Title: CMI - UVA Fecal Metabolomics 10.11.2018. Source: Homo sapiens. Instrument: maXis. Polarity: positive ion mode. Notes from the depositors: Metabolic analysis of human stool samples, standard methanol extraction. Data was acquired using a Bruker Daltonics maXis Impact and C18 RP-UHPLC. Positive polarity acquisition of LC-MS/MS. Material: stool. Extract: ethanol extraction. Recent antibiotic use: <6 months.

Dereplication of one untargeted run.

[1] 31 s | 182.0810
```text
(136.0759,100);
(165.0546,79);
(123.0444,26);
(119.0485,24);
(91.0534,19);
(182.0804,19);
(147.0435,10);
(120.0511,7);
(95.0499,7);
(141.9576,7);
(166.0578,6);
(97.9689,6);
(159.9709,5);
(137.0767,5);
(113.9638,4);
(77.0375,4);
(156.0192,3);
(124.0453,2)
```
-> The ion is C9H12NO3+. Class: Carboxylic acids and derivatives.
Fragment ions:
182.0804 precursor
165.0546 C9H9O3+
147.0435 C9H7O2+
136.0759 C8H10NO+
123.0444 C7H7O2+
119.0485 C8H7O+
95.0499 C6H7O+
91.0534 C7H7+

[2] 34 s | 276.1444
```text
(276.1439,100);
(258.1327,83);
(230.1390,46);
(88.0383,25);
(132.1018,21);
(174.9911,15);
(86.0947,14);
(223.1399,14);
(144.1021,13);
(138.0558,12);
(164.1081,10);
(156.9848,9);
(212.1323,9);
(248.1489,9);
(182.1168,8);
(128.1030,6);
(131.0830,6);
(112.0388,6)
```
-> The ion is C12H22NO6+. Class: Carboxylic acids and derivatives.
Fragment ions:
276.1439 precursor
258.1327 C12H20NO5+
248.1489 C11H22NO5+
230.1390 C11H20NO4+
182.1168 C10H16NO2+
144.1021 C7H14NO2+
132.1018 C6H14NO2+
112.0388 C5H6NO2+
88.0383 C3H6NO2+

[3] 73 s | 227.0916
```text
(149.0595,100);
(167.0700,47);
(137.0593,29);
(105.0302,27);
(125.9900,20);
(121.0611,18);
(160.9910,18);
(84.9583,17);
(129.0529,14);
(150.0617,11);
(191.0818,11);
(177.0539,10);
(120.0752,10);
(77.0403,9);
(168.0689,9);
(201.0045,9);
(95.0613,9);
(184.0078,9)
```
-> The ion is C11H15O5+.
Chance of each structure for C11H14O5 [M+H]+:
Genipin, COC(=O)C1=COC(O)C2C(CO)=CCC12: 0.26
COC(=O)C1=COC(O)C2C1CC1OC12C: 0.05
C=C1C2OC(OC)C3C1C1OC1C3(CO)O2: 0.04
none of these: 0.65
Fragment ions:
177.0539 C10H9O3+
167.0700 C9H11O3+
149.0595 C9H9O2+
137.0593 C8H9O2+

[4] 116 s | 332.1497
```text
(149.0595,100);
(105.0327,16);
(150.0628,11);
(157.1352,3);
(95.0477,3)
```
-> The ion is C18H22NO5+. This ion alone may not settle the call.
Fragment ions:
149.0595 C9H9O2+
105.0327 C7H5O+

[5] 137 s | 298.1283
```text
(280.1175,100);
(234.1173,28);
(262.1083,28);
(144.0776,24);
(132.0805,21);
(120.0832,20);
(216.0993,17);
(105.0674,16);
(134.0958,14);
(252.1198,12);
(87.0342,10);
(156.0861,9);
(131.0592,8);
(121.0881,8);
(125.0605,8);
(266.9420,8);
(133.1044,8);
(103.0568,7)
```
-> The ion is C14H20NO6+.
Fragment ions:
280.1175 C14H18NO5+
134.0958 C9H12N+
132.0805 C9H10N+

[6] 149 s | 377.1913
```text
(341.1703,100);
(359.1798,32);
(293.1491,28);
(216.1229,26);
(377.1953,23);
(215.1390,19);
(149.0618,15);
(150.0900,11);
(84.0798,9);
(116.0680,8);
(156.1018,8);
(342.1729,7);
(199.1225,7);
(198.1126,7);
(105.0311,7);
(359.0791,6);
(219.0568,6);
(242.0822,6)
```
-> Ion C16H29N2O8+, likely [M+H]+ of C16H28N2O8; structure open. Class: Carboxylic acids and derivatives.
Chance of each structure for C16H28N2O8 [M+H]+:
CC(C)C(NCC(=O)C(O)C(O)C(O)CO)C(=O)N1CCCC1C(=O)O (in silico): 0.11
none of these: 0.89
Fragment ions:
377.1953 precursor
359.1798 C16H27N2O7+
341.1703 C16H25N2O6+
293.1491 C15H21N2O4+
216.1229 C10H18NO4+
215.1390 C10H19N2O3+
199.1225 C13H15N2+
198.1126 C10H16NO3+
156.1018 C8H14NO2+
150.0900 C9H12NO+
84.0798 C5H10N+

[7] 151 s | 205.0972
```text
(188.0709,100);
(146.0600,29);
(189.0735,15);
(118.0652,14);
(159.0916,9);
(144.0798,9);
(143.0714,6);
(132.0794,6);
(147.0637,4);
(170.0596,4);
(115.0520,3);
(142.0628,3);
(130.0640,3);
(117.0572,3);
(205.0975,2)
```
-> Level 2: Tryptophan | C11H12N2O2 | [M+H]+ | NC(Cc1c[nH]c2ccccc12)C(=O)O Could also be O=C(O)CNCc1c[nH]c2ccccc12. Class: Organoheterocyclic compounds / Indoles and derivatives.
Fragment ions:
205.0975 precursor
188.0709 C11H10NO2+
170.0596 C11H8NO+
159.0916 C10H11N2+
146.0600 C9H8NO+
144.0798 C10H10N+
130.0640 C9H8N+
118.0652 C8H8N+

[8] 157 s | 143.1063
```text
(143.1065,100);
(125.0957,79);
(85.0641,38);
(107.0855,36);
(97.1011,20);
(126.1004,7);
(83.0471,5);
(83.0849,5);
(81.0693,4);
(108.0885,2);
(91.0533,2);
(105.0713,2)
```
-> Ion C8H15O2+, likely [M+H]+ of C8H14O2; structure open.
Fragment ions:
143.1065 precursor
125.0957 C8H13O+
107.0855 C8H11+
97.1011 C7H13+
85.0641 C5H9O+
83.0849 C6H11+
81.0693 C6H9+

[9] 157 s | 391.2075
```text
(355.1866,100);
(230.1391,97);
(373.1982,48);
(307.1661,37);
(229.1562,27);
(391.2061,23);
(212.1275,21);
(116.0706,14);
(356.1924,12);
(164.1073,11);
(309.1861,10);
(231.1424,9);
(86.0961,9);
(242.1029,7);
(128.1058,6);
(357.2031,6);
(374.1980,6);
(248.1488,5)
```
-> Ion C17H31N2O8+, likely [M+H]+ of C17H30N2O8; structure open. Class: Carboxylic acids and derivatives.
Chance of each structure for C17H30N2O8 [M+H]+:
CC(C)CC(NCC(=O)C(O)C(O)C(O)CO)C(=O)N1CCCC1C(=O)O (in silico): 0.17
CCC(C)C(NCC(=O)C(O)C(O)C(O)CO)C(=O)N1CCCC1C(=O)O (in silico): 0.03
none of these: 0.80
Fragment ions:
391.2061 precursor
355.1866 C17H27N2O6+
248.1488 C11H22NO5+
230.1391 C11H20NO4+
212.1275 C11H18NO3+
164.1073 C10H14NO+
128.1058 C7H14NO+
116.0706 C5H10NO2+
86.0961 C5H12N+

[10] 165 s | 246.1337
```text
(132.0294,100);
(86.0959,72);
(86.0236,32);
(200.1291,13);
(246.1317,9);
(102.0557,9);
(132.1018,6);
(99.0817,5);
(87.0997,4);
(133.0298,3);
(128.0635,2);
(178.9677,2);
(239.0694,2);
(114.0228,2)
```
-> Ion C11H20NO5+, likely [M+H]+ of C11H19NO5; structure open. Class: Carboxylic acids and derivatives.
Chance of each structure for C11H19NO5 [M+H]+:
CCCCCC(=O)CC(NCC(=O)O)C(=O)O (in silico): 0.20
none of these: 0.80
Fragment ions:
246.1317 precursor
132.1018 C6H14NO2+
132.0294 C4H6NO4+
102.0557 C4H8NO2+
86.0959 C5H12N+
86.0236 C3H4NO2+

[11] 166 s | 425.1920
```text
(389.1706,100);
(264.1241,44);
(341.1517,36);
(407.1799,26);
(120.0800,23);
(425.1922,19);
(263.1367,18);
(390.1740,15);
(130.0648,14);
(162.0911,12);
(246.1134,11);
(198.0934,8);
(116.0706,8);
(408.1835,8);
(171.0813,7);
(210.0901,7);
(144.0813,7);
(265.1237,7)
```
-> Ion C20H29N2O8+, likely [M+H]+ of C20H28N2O8; structure open. Class: Carboxylic acids and derivatives.
Chance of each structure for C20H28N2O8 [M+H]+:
O=C(CNC(Cc1ccccc1)C(=O)N1CCCC1C(=O)O)C(O)C(O)C(O)CO (in silico): 0.19
O=C(O)C1CCCN1C(=O)C(Cc1ccccc1)NCC1(O)OC(CO)C(O)C1O (in silico): 0.04
none of these: 0.77
Fragment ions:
425.1922 precursor
407.1799 C20H27N2O7+
389.1706 C20H25N2O6+
264.1241 C17H16N2O+•
210.0901 C14H12NO+
162.0911 C10H12NO+
144.0813 C10H10N+
130.0648 C9H8N+
120.0800 C8H10N+
116.0706 C5H10NO2+

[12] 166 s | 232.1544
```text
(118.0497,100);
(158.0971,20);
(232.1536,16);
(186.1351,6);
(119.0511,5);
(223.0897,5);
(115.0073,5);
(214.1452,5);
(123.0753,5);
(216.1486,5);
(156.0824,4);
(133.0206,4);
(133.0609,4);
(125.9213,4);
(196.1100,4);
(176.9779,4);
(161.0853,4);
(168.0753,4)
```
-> The ion is C11H22NO4+.
Fragment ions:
232.1536 precursor
118.0497 C4H8NO3+

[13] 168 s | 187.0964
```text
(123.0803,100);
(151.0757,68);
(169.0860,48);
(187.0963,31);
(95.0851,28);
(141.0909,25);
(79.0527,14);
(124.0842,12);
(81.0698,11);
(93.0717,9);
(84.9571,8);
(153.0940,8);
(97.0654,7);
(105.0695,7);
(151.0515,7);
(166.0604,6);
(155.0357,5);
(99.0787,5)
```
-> Ion C9H15O4+, likely [M+H]+ of C9H14O4; structure open.
Chance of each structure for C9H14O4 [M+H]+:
3-(7-oxooxepan-2-yl)propanoic acid, O=C(O)CCC1CCCCC(=O)O1: 0.06
none of these: 0.94
Fragment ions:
187.0963 precursor
169.0860 C9H13O3+
151.0757 C9H11O2+
141.0909 C8H13O2+
123.0803 C8H11O+
105.0695 C8H9+
97.0654 C6H9O+
95.0851 C7H11+
81.0698 C6H9+

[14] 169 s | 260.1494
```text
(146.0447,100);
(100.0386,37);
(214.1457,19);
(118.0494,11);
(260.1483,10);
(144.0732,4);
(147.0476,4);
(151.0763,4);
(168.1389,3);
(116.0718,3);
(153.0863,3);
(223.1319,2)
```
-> Ion C12H22NO5+, likely [M+H]+ of C12H21NO5; structure open. Class: Carboxylic acids and derivatives.
Chance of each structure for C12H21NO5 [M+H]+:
CCCCCC(=O)CC(NC(C)C(=O)O)C(=O)O (in silico): 0.20
none of these: 0.80
Fragment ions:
260.1483 precursor
146.0447 C5H8NO4+
118.0494 C4H8NO3+
100.0386 C4H6NO2+

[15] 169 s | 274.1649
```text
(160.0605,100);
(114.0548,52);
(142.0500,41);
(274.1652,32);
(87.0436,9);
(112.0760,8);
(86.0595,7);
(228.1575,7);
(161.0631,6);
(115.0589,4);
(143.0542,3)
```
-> Ion C13H24NO5+, likely [M+H]+ of C13H23NO5; structure open. Class: Carboxylic acids and derivatives.
Chance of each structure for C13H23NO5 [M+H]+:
CCCCCC(=O)CC(NCCCC(=O)O)C(=O)O (in silico): 0.21
none of these: 0.79
Fragment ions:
274.1652 precursor
160.0605 C6H10NO4+
142.0500 C6H8NO3+
114.0548 C5H8NO2+
112.0760 C6H10NO+
87.0436 C4H7O2+
86.0595 C4H8NO+

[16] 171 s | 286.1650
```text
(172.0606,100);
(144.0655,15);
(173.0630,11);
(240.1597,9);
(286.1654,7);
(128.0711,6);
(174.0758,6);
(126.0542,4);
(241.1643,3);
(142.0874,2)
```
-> Ion C14H24NO5+, likely [M+H]+ of C14H23NO5; structure open. Class: Carboxylic acids and derivatives.
Fragment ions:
286.1654 precursor
240.1597 C13H22NO3+
174.0758 C7H12NO4+
172.0606 C7H10NO4+
144.0655 C6H10NO3+
128.0711 C6H10NO2+

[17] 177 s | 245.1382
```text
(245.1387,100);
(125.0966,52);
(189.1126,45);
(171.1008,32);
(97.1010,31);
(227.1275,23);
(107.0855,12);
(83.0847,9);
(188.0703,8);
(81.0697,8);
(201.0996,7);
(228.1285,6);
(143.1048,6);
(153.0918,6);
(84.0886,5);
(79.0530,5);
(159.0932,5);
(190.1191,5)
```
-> The ion is C12H21O5+.
Fragment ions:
245.1387 precursor
227.1275 C12H19O4+
189.1126 C9H17O4+
171.1008 C9H15O3+
125.0966 C8H13O+
107.0855 C8H11+
97.1010 C7H13+
83.0847 C6H11+
81.0697 C6H9+

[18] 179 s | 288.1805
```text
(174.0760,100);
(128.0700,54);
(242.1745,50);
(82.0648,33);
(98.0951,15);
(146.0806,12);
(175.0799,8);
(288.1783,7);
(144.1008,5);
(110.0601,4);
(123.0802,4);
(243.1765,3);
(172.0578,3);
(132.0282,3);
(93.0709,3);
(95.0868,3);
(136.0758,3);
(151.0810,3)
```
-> Ion C14H26NO5+, likely [M+H]+ of C14H25NO5; structure open. Class: Carboxylic acids and derivatives.
Fragment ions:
288.1783 precursor
242.1745 C13H24NO3+
174.0760 C7H12NO4+
146.0806 C6H12NO3+
144.1008 C7H14NO2+
128.0700 C6H10NO2+
110.0601 C6H8NO+
82.0648 C5H8N+

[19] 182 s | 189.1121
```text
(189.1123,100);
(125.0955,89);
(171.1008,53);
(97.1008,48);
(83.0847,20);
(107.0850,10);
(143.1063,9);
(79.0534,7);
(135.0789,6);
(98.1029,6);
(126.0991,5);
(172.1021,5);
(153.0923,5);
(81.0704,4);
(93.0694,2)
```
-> C9H16O4, seen as [M+H]+. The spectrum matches Azelaic acid, C(=O)(O)CCCCCCCC(=O)O (MSI level 2). Compound class: Lipids and lipid-like molecules / Fatty Acyls.
Fragment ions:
189.1123 precursor
171.1008 C9H15O3+
143.1063 C8H15O2+
125.0955 C8H13O+
107.0850 C8H11+
97.1008 C7H13+
83.0847 C6H11+

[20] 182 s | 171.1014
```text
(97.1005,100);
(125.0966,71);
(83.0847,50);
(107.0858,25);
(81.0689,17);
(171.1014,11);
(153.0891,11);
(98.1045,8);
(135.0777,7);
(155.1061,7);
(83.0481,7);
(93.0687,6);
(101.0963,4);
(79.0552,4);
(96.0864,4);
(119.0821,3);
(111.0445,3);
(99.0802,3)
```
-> The ion is C9H15O3+. May be an in-source fragment.
Fragment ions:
171.1014 precursor
125.0966 C8H13O+
107.0858 C8H11+
101.0963 C6H13O+
97.1005 C7H13+
93.0687 C7H9+
83.0847 C6H11+
83.0481 C5H7O+
81.0689 C6H9+

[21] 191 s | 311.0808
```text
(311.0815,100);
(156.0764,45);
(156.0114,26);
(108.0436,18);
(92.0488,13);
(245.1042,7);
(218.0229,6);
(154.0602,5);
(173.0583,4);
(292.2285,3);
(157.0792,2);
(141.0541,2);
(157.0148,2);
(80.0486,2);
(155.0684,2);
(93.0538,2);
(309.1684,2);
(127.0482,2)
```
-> Putatively Sulfadimethoxine (C12H14N4O4S, [M+H]+): COc1cc(NS(=O)(=O)c2ccc(N)cc2)nc(OC)n1 Alternative with the same formula: Sulfadoxine (COc1ncnc(NS(=O)(=O)c2ccc(N)cc2)c1OC). Belongs to Benzenoids / Benzene and substituted derivatives.
Fragment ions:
311.0815 precursor
218.0229 C6H8N3O4S+
156.0764 C6H10N3O2+
156.0114 C6H6NO2S+
154.0602 C6H8N3O2+
141.0541 C7H9O3+
108.0436 C6H6NO+
92.0488 C6H6N+
80.0486 C5H6N+

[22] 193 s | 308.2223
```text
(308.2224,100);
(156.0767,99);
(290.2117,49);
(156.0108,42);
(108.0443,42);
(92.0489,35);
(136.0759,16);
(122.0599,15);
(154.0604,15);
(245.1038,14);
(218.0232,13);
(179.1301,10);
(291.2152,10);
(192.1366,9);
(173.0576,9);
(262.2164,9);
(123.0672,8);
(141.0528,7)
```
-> Ion C18H30NO3+, likely [M+H]+ of C18H29NO3; structure open.
Fragment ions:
308.2224 precursor
290.2117 C18H28NO2+
262.2164 C17H28NO+
179.1301 C11H17NO+•
136.0759 C8H10NO+
122.0599 C7H8NO+
108.0443 C6H6NO+
92.0489 C6H6N+

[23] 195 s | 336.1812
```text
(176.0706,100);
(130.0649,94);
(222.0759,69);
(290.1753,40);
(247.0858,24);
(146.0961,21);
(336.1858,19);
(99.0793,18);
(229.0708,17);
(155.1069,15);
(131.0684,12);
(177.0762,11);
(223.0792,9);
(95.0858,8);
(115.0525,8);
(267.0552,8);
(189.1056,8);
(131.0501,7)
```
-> Ion C18H26NO5+, likely [M+H]+ of C18H25NO5; structure open. Class: Carboxylic acids and derivatives.
Chance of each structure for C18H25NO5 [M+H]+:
CCCCCC(=O)CC(NC(Cc1ccccc1)C(=O)O)C(=O)O (in silico): 0.17
none of these: 0.83
Fragment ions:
290.1753 C17H24NO3+
222.0759 C11H12NO4+
176.0706 C10H10NO2+
155.1069 C9H15O2+
146.0961 C10H12N+
130.0649 C9H8N+
99.0793 C6H11O+
95.0858 C7H11+

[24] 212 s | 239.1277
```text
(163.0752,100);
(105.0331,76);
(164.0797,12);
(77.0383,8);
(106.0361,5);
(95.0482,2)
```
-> Ion C13H19O4+, likely [M+H]+ of C13H18O4; structure open. Class: Benzene and substituted derivatives.
Chance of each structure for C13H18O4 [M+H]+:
1-(2-hydroxypropoxy)propan-2-yl benzoate, CC(O)COCC(C)OC(=O)c1ccccc1: 0.30
3-(3-hydroxypropoxy)propyl benzoate, O=C(OCCCOCCCO)c1ccccc1: 0.12
2-(2-hydroxypropoxy)propyl benzoate, CC(O)COC(C)COC(=O)c1ccccc1: 0.06
1-(1-hydroxypropan-2-yloxy)propan-2-yl benzoate, CC(CO)OCC(C)OC(=O)c1ccccc1: 0.06
2-(1-hydroxypropan-2-yloxy)propyl benzoate, CC(CO)OC(C)COC(=O)c1ccccc1: 0.03
none of these: 0.43
Fragment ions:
163.0752 C10H11O2+
105.0331 C7H5O+
77.0383 C6H5+

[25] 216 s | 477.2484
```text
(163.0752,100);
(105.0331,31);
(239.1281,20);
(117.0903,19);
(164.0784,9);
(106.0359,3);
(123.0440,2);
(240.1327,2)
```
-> The ion is C26H37O8+. Class: Benzene and substituted derivatives.
Chance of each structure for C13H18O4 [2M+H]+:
1-(2-hydroxypropoxy)propan-2-yl benzoate, CC(O)COCC(C)OC(=O)c1ccccc1: 0.30
3-(3-hydroxypropoxy)propyl benzoate, O=C(OCCCOCCCO)c1ccccc1: 0.12
1-(1-hydroxypropan-2-yloxy)propan-2-yl benzoate, CC(CO)OCC(C)OC(=O)c1ccccc1: 0.08
2-(2-hydroxypropoxy)propyl benzoate, CC(O)COC(C)COC(=O)c1ccccc1: 0.07
none of these: 0.43
Fragment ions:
239.1281 C13H19O4+
163.0752 C10H11O2+
117.0903 C6H13O2+
105.0331 C7H5O+

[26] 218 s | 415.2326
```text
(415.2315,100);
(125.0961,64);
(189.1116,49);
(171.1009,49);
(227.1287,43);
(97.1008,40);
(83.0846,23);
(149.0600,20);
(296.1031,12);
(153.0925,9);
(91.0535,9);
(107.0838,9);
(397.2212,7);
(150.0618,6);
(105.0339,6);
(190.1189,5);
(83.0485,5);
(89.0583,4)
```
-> The ion is C21H35O8+.
Fragment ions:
415.2315 precursor
397.2212 C21H33O7+
189.1116 C9H17O4+
171.1009 C9H15O3+
149.0600 C9H9O2+
125.0961 C8H13O+
105.0339 C7H5O+
97.1008 C7H13+
91.0535 C7H7+
83.0846 C6H11+
83.0485 C5H7O+

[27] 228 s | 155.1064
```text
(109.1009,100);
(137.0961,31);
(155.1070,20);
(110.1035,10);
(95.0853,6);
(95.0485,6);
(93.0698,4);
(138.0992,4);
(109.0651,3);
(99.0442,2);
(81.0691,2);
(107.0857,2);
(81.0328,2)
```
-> The ion is C9H15O2+.
Fragment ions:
155.1070 precursor
137.0961 C9H13O+
109.1009 C8H13+
95.0853 C7H11+
95.0485 C6H7O+

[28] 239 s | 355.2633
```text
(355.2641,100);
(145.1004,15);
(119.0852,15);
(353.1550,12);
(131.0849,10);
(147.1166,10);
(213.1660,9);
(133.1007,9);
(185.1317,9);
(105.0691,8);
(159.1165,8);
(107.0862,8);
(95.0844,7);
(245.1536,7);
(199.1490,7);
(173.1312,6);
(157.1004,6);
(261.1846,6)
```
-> The ion is C24H35O2+. Class: Steroids and steroid derivatives.
Fragment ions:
355.2641 precursor
261.1846 C17H25O2+
245.1536 C16H21O2+
185.1317 C14H17+
173.1312 C13H17+
159.1165 C12H15+
157.1004 C12H13+
147.1166 C11H15+
145.1004 C11H13+
133.1007 C10H13+
131.0849 C10H11+
119.0852 C9H11+
107.0862 C8H11+
105.0691 C8H9+
95.0844 C7H11+

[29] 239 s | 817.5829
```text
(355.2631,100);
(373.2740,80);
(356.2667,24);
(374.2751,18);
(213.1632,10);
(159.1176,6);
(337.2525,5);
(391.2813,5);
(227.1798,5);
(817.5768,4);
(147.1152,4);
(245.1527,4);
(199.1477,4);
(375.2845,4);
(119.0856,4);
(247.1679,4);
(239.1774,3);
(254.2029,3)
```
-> The ion is C48H81O10+. Class: Steroids and steroid derivatives.
Chance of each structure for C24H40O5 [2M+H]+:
cholic acid, CC(CCC(=O)O)C1CCC2C3C(O)CC4CC(O)CCC4(C)C3CC(O)C12C: 0.30
none of these: 0.70
Fragment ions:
817.5768 precursor
373.2740 C24H37O3+
355.2631 C24H35O2+
337.2525 C24H33O+
245.1527 C16H21O2+
227.1798 C17H23+
213.1632 C16H21+
199.1477 C15H19+
